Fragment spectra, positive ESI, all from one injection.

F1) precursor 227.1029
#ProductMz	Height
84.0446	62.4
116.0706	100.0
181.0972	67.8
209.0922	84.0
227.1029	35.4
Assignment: Likely formula C10H14N2O4 ([M+H]+, ion C10H15N2O4+). Class: Carboxylic acids and derivatives. Estimated probability 0.88. Observed at 3.3 min.
Possible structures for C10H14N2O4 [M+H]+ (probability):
PyroGlu-Pro, O=C1CCC(C(=O)N2CCCC2C(=O)O)N1, p=0.45
CC1=NC(C(=O)N2CCCC2C(=O)O)CO1, p=0.05
Cyclo(Pro-Glu), O=C(O)CCC1NC(=O)C2CCCN2C1=O, p=0.03
not listed, p=0.47
Assigned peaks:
84.0446 = C4H6NO+
116.0706 = C5H10NO2+
181.0972 = C9H13N2O2+ (CH2O2 lost)
209.0922 = C10H13N2O3+ (H2O lost)
227.1029 = precursor

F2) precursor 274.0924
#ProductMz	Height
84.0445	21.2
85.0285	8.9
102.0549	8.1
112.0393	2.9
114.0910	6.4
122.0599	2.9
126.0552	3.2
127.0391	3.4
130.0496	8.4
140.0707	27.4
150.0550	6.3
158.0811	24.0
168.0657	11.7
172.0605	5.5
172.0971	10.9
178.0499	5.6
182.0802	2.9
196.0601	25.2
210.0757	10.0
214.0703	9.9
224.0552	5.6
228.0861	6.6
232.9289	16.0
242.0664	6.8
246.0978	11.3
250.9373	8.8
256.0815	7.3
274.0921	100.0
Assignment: The ion is C11H16NO7+. Estimated probability 0.98. Observed at 3.3 min.
Assigned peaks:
84.0445 = C4H6NO+
85.0285 = C4H5O2+
102.0549 = C4H8NO2+
112.0393 = C5H6NO2+
114.0910 = C6H12NO+
122.0599 = C7H8NO+
126.0552 = C6H8NO2+
127.0391 = C6H7O3+
130.0496 = C5H8NO3+
140.0707 = C7H10NO2+
150.0550 = C8H8NO2+
158.0811 = C7H12NO3+
168.0657 = C8H10NO3+
172.0605 = C7H10NO4+
172.0971 = C8H14NO3+
178.0499 = C9H8NO3+ (C2H8O4 lost)
182.0802 = C9H12NO3+ (C2H4O4 lost)
196.0601 = C9H10NO4+ (C2H6O3 lost)
210.0757 = C10H12NO4+ (CH2O2 + H2O lost)
214.0703 = C9H12NO5+ (C2H4O2 lost)
224.0552 = C10H10NO5+ (CH6O2 lost)
228.0861 = C10H14NO5+ (CH2O2 lost)
242.0664 = C10H12NO6+ (CH4O lost)
246.0978 = C10H16NO6+ (CO lost)
256.0815 = C11H14NO6+ (H2O lost)
274.0921 = precursor

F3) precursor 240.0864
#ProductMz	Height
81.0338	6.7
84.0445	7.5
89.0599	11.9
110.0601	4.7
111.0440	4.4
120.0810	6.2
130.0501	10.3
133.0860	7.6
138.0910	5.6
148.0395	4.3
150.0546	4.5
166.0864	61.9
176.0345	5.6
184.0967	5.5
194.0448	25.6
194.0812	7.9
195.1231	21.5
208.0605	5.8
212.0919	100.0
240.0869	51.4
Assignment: The ion is C11H14NO5+. Estimated probability 0.99. Observed at 3.4 min.
Assigned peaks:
81.0338 = C5H5O+
84.0445 = C4H6NO+
89.0599 = C4H9O2+
110.0601 = C6H8NO+
111.0440 = C6H7O2+
120.0810 = C8H10N+
130.0501 = C5H8NO3+
138.0910 = C8H12NO+
148.0395 = C8H6NO2+ (C3H8O3 lost)
150.0546 = C8H8NO2+ (C3H6O3 lost)
166.0864 = C9H12NO2+ (C2H2O3 lost)
176.0345 = C9H6NO3+ (C2H8O2 lost)
184.0967 = C9H14NO3+ (C2O2 lost)
194.0448 = C9H8NO4+ (C2H6O lost)
194.0812 = C10H12NO3+ (CH2O2 lost)
208.0605 = C10H10NO4+ (CH4O lost)
212.0919 = C10H14NO4+ (CO lost)
240.0869 = precursor

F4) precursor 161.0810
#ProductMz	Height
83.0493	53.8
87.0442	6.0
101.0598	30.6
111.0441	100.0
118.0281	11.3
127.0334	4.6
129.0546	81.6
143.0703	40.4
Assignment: Likely formula C7H12O4 ([M+H]+, ion C7H13O4+). Estimated probability 1.00. Observed at 3.5 min.
Possible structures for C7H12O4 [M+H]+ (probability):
Methyl hexanedioate, COC(=O)CCCCC(=O)O, p=0.20
pimelic acid, O=C(O)CCCCCC(=O)O, p=0.05
not listed, p=0.75
Assigned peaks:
83.0493 = C5H7O+ (C2H6O3 lost)
87.0442 = C4H7O2+ (C3H6O2 lost)
101.0598 = C5H9O2+ (C2H4O2 lost)
111.0441 = C6H7O2+ (CH6O2 lost)
129.0546 = C6H9O3+ (CH4O lost)
143.0703 = C7H11O3+ (H2O lost)

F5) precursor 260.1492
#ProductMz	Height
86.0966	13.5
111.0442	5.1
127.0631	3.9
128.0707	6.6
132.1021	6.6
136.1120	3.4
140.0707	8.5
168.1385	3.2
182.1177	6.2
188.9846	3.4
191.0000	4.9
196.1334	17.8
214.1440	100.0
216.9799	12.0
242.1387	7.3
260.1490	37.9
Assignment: Likely formula C12H21NO5 ([M+H]+, ion C12H22NO5+). Class: Carboxylic acids and derivatives. Estimated probability 0.97. Observed at 3.4 min.
Assigned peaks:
86.0966 = C5H12N+
111.0442 = C6H7O2+
128.0707 = C6H10NO2+
132.1021 = C6H14NO2+
140.0707 = C7H10NO2+
182.1177 = C10H16NO2+ (C2H6O3 lost)
196.1334 = C11H18NO2+ (CH2O2 + H2O lost)
214.1440 = C11H20NO3+ (CH2O2 lost)
242.1387 = C12H20NO4+ (H2O lost)
260.1490 = precursor

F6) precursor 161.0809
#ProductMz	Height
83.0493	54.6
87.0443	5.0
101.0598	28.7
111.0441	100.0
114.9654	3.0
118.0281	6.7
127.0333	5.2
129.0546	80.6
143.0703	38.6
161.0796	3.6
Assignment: Likely formula C7H12O4 ([M+H]+, ion C7H13O4+). Estimated probability 1.00. Observed at 3.4 min.
Possible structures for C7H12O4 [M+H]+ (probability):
Methyl hexanedioate, COC(=O)CCCCC(=O)O, p=0.20
pimelic acid, O=C(O)CCCCCC(=O)O, p=0.05
not listed, p=0.75
Assigned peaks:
83.0493 = C5H7O+ (C2H6O3 lost)
87.0443 = C4H7O2+ (C3H6O2 lost)
101.0598 = C5H9O2+ (C2H4O2 lost)
111.0441 = C6H7O2+ (CH6O2 lost)
129.0546 = C6H9O3+ (CH4O lost)
143.0703 = C7H11O3+ (H2O lost)
161.0796 = precursor

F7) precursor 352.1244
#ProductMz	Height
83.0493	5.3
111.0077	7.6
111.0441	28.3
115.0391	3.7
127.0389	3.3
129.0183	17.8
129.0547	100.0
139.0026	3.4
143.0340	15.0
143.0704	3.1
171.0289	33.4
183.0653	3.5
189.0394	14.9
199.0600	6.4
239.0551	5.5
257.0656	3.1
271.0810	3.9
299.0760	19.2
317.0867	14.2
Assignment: Likely formula C13H18O10 ([M+NH4]+, ion C13H22NO10+). Estimated probability 0.99. Observed at 3.5 min.
Assigned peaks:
83.0493 = C5H7O+
111.0077 = C5H3O3+
111.0441 = C6H7O2+
129.0183 = C5H5O4+
129.0547 = C6H9O3+
143.0340 = C6H7O4+
171.0289 = C7H7O5+
189.0394 = C7H9O6+
199.0600 = C9H11O5+
239.0551 = C11H11O6+
299.0760 = C13H15O8+ (2 H2O + NH3 lost)
317.0867 = C13H17O9+ (H2O + NH3 lost)

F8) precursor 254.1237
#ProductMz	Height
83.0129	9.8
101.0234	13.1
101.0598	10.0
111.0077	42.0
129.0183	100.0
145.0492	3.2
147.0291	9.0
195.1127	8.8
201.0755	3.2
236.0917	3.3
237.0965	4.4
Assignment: Likely formula C9H16O7 ([M+NH4]+, ion C9H20NO7+). Estimated probability 0.99. Observed at 3.3 min.
Assigned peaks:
83.0129 = C4H3O2+
101.0234 = C4H5O3+
101.0598 = C5H9O2+
111.0077 = C5H3O3+
129.0183 = C5H5O4+
237.0965 = C9H17O7+ (NH3 lost)

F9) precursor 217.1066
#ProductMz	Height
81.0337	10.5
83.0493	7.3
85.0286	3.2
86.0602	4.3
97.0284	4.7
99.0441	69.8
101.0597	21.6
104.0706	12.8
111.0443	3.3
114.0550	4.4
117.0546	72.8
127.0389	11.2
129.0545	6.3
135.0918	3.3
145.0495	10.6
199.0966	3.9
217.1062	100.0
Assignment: The ion is C10H17O5+. Estimated probability 0.98. Observed at 3.3 min.
Assigned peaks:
81.0337 = C5H5O+
83.0493 = C5H7O+
85.0286 = C4H5O2+
97.0284 = C5H5O2+
99.0441 = C5H7O2+
101.0597 = C5H9O2+
111.0443 = C6H7O2+
117.0546 = C5H9O3+
127.0389 = C6H7O3+ (C4H10O2 lost)
129.0545 = C6H9O3+ (C4H8O2 lost)
145.0495 = C6H9O4+ (C4H8O lost)
199.0966 = C10H15O4+ (H2O lost)
217.1062 = precursor

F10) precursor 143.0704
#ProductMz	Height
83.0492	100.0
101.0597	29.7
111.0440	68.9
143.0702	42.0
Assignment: The ion is C7H11O3+. Estimated probability 1.00. Observed at 3.5 min.
Possible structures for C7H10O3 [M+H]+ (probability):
4,4-dimethoxycyclopent-2-en-1-one, COC1(OC)C=CC(=O)C1, p=0.16
3,4-dimethoxycyclopent-2-en-1-one, COC1=CC(=O)CC1OC, p=0.11
3,5-dimethoxycyclopent-2-en-1-one, COC1=CC(=O)C(OC)C1, p=0.03
not listed, p=0.70
Assigned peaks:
83.0492 = C5H7O+ (C2H4O2 lost)
101.0597 = C5H9O2+ (C2H2O lost)
111.0440 = C6H7O2+ (CH4O lost)
143.0702 = precursor

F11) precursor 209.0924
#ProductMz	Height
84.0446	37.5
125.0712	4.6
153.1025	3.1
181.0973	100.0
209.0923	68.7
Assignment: The ion is C10H13N2O3+. Class: Carboxylic acids and derivatives. Estimated probability 0.99. Observed at 3.3 min.
Assigned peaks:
84.0446 = C4H6NO+
125.0712 = C6H9N2O+ (C4H4O2 lost)
181.0973 = C9H13N2O2+ (CO lost)
209.0923 = precursor

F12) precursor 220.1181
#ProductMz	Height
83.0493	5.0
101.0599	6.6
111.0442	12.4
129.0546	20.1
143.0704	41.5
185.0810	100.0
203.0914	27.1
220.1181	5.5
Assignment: The ion is C9H18NO5+. Estimated probability 1.00. Observed at 3.4 min.
Assigned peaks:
83.0493 = C5H7O+
101.0599 = C5H9O2+
111.0442 = C6H7O2+
129.0546 = C6H9O3+ (C3H9NO2 lost)
143.0704 = C7H11O3+ (C2H7NO2 lost)
185.0810 = C9H13O4+ (H2O + NH3 lost)
203.0914 = C9H15O5+ (NH3 lost)
220.1181 = precursor

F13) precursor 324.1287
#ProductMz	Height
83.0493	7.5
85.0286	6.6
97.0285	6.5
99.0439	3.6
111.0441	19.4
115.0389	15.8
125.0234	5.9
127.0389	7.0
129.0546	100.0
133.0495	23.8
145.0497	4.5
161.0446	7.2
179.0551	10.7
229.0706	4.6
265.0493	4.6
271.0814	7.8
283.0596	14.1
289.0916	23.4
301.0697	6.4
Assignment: Likely formula C12H18O9 ([M+NH4]+, ion C12H22NO9+). Estimated probability 0.99. Observed at 3.3 min.
Assigned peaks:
83.0493 = C5H7O+
85.0286 = C4H5O2+
97.0285 = C5H5O2+
111.0441 = C6H7O2+
115.0389 = C5H7O3+
125.0234 = C6H5O3+
127.0389 = C6H7O3+
129.0546 = C6H9O3+
133.0495 = C5H9O4+
145.0497 = C6H9O4+
161.0446 = C6H9O5+
179.0551 = C6H11O6+
229.0706 = C10H13O6+ (C2H9NO3 lost)
271.0814 = C12H15O7+ (2 H2O + NH3 lost)
289.0916 = C12H17O8+ (H2O + NH3 lost)

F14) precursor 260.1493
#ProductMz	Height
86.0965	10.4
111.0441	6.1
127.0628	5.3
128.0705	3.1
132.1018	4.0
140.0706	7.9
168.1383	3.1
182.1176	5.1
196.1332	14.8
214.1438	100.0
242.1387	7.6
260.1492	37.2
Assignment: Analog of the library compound (CC(C)CC(NCCCCCC(=O)O)C(=O)O); mass difference +13.9793, +O -H2. Ion C12H22NO5+, neutral C12H21NO5. Most simply CH2 oxidized to a carbonyl, position undetermined. The link is tentative. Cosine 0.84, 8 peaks. Observed at 3.3 min.
Assigned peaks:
86.0965 = C5H12N+
111.0441 = C6H7O2+
128.0705 = C6H10NO2+
132.1018 = C6H14NO2+
140.0706 = C7H10NO2+
168.1383 = C10H18NO+ (C2H4O4 lost)
196.1332 = C11H18NO2+ (CH2O2 + H2O lost)
214.1438 = C11H20NO3+ (CH2O2 lost)
260.1492 = precursor

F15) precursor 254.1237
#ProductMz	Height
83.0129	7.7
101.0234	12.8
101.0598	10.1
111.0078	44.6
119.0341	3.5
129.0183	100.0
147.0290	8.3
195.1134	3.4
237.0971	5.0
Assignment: Likely formula C9H16O7 ([M+NH4]+, ion C9H20NO7+). Estimated probability 0.99. Observed at 3.4 min.
Assigned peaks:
83.0129 = C4H3O2+
101.0234 = C4H5O3+
101.0598 = C5H9O2+
111.0078 = C5H3O3+
129.0183 = C5H5O4+
237.0971 = C9H17O7+ (NH3 lost)

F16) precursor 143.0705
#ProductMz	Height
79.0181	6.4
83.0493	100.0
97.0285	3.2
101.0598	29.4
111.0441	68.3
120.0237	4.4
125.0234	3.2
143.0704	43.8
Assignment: The ion is C7H11O3+. Estimated probability 1.00. Observed at 3.4 min.
Assigned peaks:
79.0181 = C5H3O+ (C2H8O2 lost)
83.0493 = C5H7O+ (C2H4O2 lost)
101.0598 = C5H9O2+ (C2H2O lost)
111.0441 = C6H7O2+ (CH4O lost)
143.0704 = precursor

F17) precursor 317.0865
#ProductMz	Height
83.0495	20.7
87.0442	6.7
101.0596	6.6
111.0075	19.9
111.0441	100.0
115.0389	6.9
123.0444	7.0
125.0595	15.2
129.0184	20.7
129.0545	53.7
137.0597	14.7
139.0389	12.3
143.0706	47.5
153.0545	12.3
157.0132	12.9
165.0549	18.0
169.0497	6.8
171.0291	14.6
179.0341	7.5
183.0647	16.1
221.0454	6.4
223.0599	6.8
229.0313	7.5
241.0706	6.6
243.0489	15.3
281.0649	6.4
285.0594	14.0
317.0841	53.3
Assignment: Unknown. Observed at 3.3 min.

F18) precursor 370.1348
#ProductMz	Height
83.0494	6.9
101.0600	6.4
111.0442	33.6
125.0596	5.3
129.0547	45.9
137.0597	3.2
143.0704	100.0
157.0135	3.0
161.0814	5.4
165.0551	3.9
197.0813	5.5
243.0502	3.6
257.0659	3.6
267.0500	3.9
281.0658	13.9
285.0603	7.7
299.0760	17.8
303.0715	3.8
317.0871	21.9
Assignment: Likely formula C13H20O11 ([M+NH4]+, ion C13H24NO11+). Estimated probability 0.99. Observed at 3.3 min.
Assigned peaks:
83.0494 = C5H7O+
101.0600 = C5H9O2+
111.0442 = C6H7O2+
125.0596 = C7H9O2+
129.0547 = C6H9O3+
143.0704 = C7H11O3+
161.0814 = C7H13O4+
197.0813 = C10H13O4+
281.0658 = C13H13O7+ (H11NO4 lost)
285.0603 = C12H13O8+ (CH11NO3 lost)
299.0760 = C13H15O8+ (H9NO3 lost)
317.0871 = C13H17O9+ (2 H2O + NH3 lost)

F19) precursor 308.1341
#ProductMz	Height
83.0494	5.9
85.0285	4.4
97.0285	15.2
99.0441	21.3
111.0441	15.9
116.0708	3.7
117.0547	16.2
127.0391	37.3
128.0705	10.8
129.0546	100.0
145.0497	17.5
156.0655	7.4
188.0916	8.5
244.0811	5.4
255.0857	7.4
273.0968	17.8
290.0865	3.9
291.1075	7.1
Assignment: Likely formula C12H18O8 ([M+NH4]+, ion C12H22NO8+). Estimated probability 0.97. Observed at 3.4 min.
Assigned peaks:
83.0494 = C5H7O+
85.0285 = C4H5O2+
97.0285 = C5H5O2+
99.0441 = C5H7O2+
111.0441 = C6H7O2+
117.0547 = C5H9O3+
127.0391 = C6H7O3+
129.0546 = C6H9O3+
145.0497 = C6H9O4+
156.0655 = C7H10NO3+
188.0916 = C8H14NO4+
244.0811 = C10H14NO6+ (C2H8O2 lost)
255.0857 = C12H15O6+ (2 H2O + NH3 lost)
273.0968 = C12H17O7+ (H2O + NH3 lost)
291.1075 = C12H19O8+ (NH3 lost)

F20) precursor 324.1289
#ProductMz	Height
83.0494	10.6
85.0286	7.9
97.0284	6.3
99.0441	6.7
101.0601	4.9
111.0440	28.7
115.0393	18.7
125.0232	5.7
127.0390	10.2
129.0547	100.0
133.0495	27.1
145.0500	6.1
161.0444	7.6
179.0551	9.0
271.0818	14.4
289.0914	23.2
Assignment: Likely formula C12H18O9 ([M+NH4]+, ion C12H22NO9+). Estimated probability 0.99. Observed at 3.4 min.
Assigned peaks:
83.0494 = C5H7O+
85.0286 = C4H5O2+
97.0284 = C5H5O2+
99.0441 = C5H7O2+
101.0601 = C5H9O2+
111.0440 = C6H7O2+
115.0393 = C5H7O3+
125.0232 = C6H5O3+
127.0390 = C6H7O3+
129.0547 = C6H9O3+
133.0495 = C5H9O4+
145.0500 = C6H9O4+
161.0444 = C6H9O5+
179.0551 = C6H11O6+
271.0818 = C12H15O7+ (2 H2O + NH3 lost)
289.0914 = C12H17O8+ (H2O + NH3 lost)

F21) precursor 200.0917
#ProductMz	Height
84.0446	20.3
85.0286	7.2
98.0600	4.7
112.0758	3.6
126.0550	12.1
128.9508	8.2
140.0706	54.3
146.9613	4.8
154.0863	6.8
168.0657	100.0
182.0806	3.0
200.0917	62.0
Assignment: The ion is C9H14NO4+. Estimated probability 1.00. Observed at 3.3 min.
Assigned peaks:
84.0446 = C4H6NO+
85.0286 = C4H5O2+
98.0600 = C5H8NO+
126.0550 = C6H8NO2+ (C3H6O2 lost)
140.0706 = C7H10NO2+ (C2H4O2 lost)
154.0863 = C8H12NO2+ (CH2O2 lost)
168.0657 = C8H10NO3+ (CH4O lost)
200.0917 = precursor

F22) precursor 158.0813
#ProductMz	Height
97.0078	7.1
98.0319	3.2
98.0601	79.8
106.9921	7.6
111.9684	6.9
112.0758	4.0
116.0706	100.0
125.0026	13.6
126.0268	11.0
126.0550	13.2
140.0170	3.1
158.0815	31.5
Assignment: The ion is C7H12NO3+. Estimated probability 1.00. Observed at 3.4 min.
Possible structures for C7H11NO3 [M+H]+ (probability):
N-acetylproline, CC(=O)N1CCCC1C(=O)O, p=0.08
1-acetylpyrrolidine-3-carboxylic acid, CC(=O)N1CCC(C(=O)O)C1, p=0.05
not listed, p=0.87
Assigned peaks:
98.0601 = C5H8NO+ (C2H4O2 lost)
112.0758 = C6H10NO+ (CH2O2 lost)
116.0706 = C5H10NO2+ (C2H2O lost)
126.0550 = C6H8NO2+ (CH4O lost)
158.0815 = precursor

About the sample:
Source: Serratia plymuthica
Acquired on: Q-Exactive
Preparation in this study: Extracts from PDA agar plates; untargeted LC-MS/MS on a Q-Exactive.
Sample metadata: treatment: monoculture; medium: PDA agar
Data set: Fusarium - Serratia Interaction
Keywords: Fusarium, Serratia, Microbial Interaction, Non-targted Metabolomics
